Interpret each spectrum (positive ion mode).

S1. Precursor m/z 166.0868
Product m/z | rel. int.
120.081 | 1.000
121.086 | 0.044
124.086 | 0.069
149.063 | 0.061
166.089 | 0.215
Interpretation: Neutral formula C9H11NO2 ([M+H]+); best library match Phenylalanine, SMILES NC(Cc1ccccc1)C(=O)O. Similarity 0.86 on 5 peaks. Observed at 571 s.

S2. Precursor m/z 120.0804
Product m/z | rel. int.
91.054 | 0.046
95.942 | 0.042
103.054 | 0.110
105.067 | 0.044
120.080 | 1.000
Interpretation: The ion is C8H10N+. Observed at 570 s.
Peak formulas, by exact mass: m/z 91.054 C7H7+ loss of CH3N; m/z 103.054 C8H7+ loss of NH3

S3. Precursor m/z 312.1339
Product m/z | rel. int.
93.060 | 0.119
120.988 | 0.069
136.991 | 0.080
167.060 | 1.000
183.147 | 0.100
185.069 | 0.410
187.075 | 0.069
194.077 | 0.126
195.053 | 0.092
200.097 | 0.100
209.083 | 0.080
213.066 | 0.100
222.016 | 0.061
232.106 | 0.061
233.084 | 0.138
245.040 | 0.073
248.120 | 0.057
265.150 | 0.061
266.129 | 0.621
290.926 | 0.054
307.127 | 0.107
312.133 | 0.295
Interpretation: Ion C17H18N3O3+, likely [M+H]+ of C17H17N3O3; structure open. Observed at 224 s.
Candidates for C17H17N3O3 [M+H]+, with the chance of each: CC(C)C(NC(=O)c1cc2c(cn1)[nH]c1ccccc12)C(=O)O: 12%; other: 88%
Peak formulas, by exact mass: m/z 167.060 C11H7N2+; m/z 195.053 C12H7N2O+; m/z 213.066 C12H9N2O2+ loss of C5H9NO; m/z 232.106 C12H14N3O2+ loss of C5H4O; m/z 233.084 C16H11NO+•; m/z 266.129 C16H16N3O+ loss of CH2O2; m/z 312.133 C17H18N3O3+ precursor

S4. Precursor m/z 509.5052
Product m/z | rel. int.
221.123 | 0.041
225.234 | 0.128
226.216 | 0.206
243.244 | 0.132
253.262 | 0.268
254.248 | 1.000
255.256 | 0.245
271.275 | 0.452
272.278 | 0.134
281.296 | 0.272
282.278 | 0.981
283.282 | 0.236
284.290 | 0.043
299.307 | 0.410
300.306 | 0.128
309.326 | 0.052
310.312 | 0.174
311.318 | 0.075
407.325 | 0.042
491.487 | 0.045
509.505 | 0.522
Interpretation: Ion C32H65N2O2+, likely [M+H]+ of C32H64N2O2; structure open. Observed at 560 s.
Candidates for C32H64N2O2 [M+H]+, with the chance of each: N-[2-(tetradecanoylamino)ethyl]hexadecanamide, CCCCCCCCCCCCCCCC(=O)NCCNC(=O)CCCCCCCCCCCCC: 50%; other: 50%
Peak formulas, by exact mass: m/z 226.216 C14H28NO+; m/z 253.262 C16H33N2+; m/z 254.248 C16H32NO+; m/z 271.275 C16H35N2O+; m/z 281.296 C18H37N2+; m/z 282.278 C18H36NO+; m/z 299.307 C18H39N2O+; m/z 309.326 C20H41N2+; m/z 509.505 C32H65N2O2+ precursor

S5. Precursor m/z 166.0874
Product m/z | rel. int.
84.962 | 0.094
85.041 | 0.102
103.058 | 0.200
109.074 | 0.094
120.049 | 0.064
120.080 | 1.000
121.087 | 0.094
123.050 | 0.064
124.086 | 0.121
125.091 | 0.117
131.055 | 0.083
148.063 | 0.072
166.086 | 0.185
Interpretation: Ion C9H12NO2+, likely [M+H]+ of C9H11NO2; structure open. Observed at 430 s.
Candidates for C9H11NO2 [M+H]+, with the chance of each: Phenylalanine, NC(Cc1ccccc1)C(=O)O: 34%; other: 66%

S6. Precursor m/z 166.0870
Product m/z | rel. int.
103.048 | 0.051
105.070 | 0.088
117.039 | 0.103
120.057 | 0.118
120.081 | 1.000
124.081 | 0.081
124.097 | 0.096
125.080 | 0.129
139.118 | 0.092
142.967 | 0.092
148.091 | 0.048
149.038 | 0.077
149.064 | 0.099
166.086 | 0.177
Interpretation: Ion C9H12NO2+, likely [M+H]+ of C9H11NO2; structure open. Observed at 461 s.
Candidates for C9H8O2 [M+NH4]+, with the chance of each: Cinnamic acid, O=C(O)C=Cc1ccccc1: 17%; other: 83%
Peak formulas, by exact mass: m/z 105.070 C8H9+ loss of CH3NO2; m/z 120.057 C8H8O+•; m/z 166.086 C9H12NO2+ precursor

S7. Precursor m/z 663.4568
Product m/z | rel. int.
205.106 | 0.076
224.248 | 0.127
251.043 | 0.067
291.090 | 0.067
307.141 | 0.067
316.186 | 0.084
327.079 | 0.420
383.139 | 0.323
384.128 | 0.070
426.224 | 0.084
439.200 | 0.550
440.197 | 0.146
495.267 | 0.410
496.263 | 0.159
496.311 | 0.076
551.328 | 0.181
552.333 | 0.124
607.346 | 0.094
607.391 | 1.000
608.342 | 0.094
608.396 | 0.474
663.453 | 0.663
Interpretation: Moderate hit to Tris(2,4-di-tert-butylphenyl)phosphate, CC(C)(C)c1ccc(OP(=O)(Oc2ccc(C(C)(C)C)cc2C(C)(C)C)Oc2ccc(C(C)(C)C)cc2C(C)(C)C)c(C(C)(C)C)c1; C42H63O4P as [M+H]+. The formula is firmer than the structure. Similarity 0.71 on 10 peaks. Observed at 575 s.
Peak formulas, by exact mass: m/z 383.139 C22H24O4P+; m/z 439.200 C26H32O4P+; m/z 495.267 C30H40O4P+; m/z 551.328 C34H48O4P+; m/z 552.333 C34H49O4P+•; m/z 607.391 C38H56O4P+ loss of C4H8; m/z 663.453 C42H64O4P+ precursor

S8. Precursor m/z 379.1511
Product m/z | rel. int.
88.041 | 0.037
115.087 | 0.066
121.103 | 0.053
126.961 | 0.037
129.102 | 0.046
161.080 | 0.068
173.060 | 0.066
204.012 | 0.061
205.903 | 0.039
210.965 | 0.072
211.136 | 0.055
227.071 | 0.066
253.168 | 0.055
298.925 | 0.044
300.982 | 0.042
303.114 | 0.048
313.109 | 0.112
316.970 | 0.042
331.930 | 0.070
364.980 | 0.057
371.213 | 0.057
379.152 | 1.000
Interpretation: Unassigned. Observed at 253 s.

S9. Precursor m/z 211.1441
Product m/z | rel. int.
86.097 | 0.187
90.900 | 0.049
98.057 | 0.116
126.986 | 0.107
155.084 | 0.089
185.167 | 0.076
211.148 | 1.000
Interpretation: No confident match or formula. Observed at 300 s.

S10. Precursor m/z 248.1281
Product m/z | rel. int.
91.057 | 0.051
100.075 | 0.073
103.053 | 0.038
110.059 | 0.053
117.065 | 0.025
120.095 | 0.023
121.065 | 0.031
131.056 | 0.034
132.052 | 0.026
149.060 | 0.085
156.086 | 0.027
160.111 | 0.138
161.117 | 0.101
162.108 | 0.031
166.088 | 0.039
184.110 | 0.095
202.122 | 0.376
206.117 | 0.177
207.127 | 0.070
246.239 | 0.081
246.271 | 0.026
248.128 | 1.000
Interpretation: Ion C14H18NO3+, likely [M+H]+ of C14H17NO3; structure open. Observed at 181 s.
Peak formulas, by exact mass: m/z 100.075 C5H10NO+; m/z 110.059 C6H8NO+; m/z 121.065 C8H9O+; m/z 149.060 C9H9O2+ loss of C5H9NO; m/z 160.111 C11H14N+ loss of C3H4O3; m/z 184.110 C13H14N+ loss of CH2O2 + H2O; m/z 202.122 C13H16NO+ loss of CH2O2; m/z 206.117 C12H16NO2+ loss of C2H2O; m/z 248.128 C14H18NO3+ precursor

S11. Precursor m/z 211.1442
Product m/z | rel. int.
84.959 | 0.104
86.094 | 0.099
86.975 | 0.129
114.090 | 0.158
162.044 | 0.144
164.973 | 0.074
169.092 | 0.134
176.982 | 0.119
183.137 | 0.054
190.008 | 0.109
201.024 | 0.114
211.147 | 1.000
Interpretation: Not annotated. Observed at 229 s.

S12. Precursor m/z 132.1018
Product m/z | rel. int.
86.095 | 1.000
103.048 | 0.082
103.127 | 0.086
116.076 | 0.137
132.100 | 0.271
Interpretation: Ion C6H14NO2+, likely [M+H]+ of C6H13NO2; structure open. Observed at 539 s.
Candidates for C6H13NO2 [M+H]+, with the chance of each: Isoleucine, CCC(C)C(N)C(=O)O: 30%; Leucine, CC(C)CC(N)C(=O)O: 4%; other: 66%
Peak formulas, by exact mass: m/z 86.095 C5H12N+ loss of CH2O2

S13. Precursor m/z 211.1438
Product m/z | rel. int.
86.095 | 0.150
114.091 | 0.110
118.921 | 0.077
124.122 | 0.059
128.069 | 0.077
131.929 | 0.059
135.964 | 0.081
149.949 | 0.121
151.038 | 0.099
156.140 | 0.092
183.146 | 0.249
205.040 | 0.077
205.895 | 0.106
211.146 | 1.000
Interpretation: No annotation. Observed at 242 s.

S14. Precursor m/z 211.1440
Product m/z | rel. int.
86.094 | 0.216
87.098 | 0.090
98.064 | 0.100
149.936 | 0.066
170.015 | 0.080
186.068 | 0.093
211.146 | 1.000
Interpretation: Not annotated. Observed at 312 s.

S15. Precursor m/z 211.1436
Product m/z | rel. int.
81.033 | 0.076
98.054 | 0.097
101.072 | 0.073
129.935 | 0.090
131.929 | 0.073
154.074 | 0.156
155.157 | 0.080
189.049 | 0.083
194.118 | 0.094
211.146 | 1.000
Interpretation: Unknown. Observed at 269 s.

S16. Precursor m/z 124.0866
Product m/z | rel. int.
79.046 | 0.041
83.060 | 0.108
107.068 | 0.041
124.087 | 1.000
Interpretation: The ion is C6H10N3+. Observed at 436 s.
Peak formulas, by exact mass: m/z 83.060 C4H7N2+ loss of C2H3N; m/z 124.087 C6H10N3+ precursor

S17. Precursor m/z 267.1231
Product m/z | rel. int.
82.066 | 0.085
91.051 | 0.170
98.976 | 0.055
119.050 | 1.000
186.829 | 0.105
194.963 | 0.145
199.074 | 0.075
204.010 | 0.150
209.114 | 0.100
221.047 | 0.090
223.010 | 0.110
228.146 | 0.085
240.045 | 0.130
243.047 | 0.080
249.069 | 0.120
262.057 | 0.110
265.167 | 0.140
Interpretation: Not annotated. Observed at 241 s.

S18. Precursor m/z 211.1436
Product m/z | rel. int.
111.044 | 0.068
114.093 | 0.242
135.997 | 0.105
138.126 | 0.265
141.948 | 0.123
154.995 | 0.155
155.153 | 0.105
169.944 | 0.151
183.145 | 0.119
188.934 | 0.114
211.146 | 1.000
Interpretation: Unknown. Observed at 347 s.

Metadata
Organism listed for the study: Homo sapiens
Acquired on: maXis
Material: culture supernatant
Setting: aerobic
Method: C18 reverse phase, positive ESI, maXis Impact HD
Extract: SPE, 100% methanol elution
Medium: brain heart infusion broth
Strain: Staphylococcus epidermidis NIHLM023
Dataset: HMP cultures full set
